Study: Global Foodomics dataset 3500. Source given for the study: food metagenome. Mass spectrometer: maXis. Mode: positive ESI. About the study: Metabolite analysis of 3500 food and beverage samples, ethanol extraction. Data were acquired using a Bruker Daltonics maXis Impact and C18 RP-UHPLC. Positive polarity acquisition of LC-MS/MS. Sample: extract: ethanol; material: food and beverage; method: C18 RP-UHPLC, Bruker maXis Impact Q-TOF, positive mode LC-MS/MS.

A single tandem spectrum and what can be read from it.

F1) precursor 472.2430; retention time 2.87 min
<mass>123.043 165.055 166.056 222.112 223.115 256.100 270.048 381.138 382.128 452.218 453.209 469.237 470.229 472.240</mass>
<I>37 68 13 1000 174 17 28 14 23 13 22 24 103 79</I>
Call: Ion C25H34N3O6+, likely [M+H]+ of C25H33N3O6; structure open. Likely class: Phenols. (p = 0.94).
Possible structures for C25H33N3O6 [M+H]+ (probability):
- O=C(C=Cc1ccc(O)c(O)c1)NCCCCNCCCNC(=O)CCc1ccc(O)c(O)c1 (0.48)
- not listed (0.52)
Peaks:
- m/z 165.055 C9H9O3+
- m/z 222.112 C12H16NO3+
- m/z 472.240 C25H34N3O6+ (precursor)
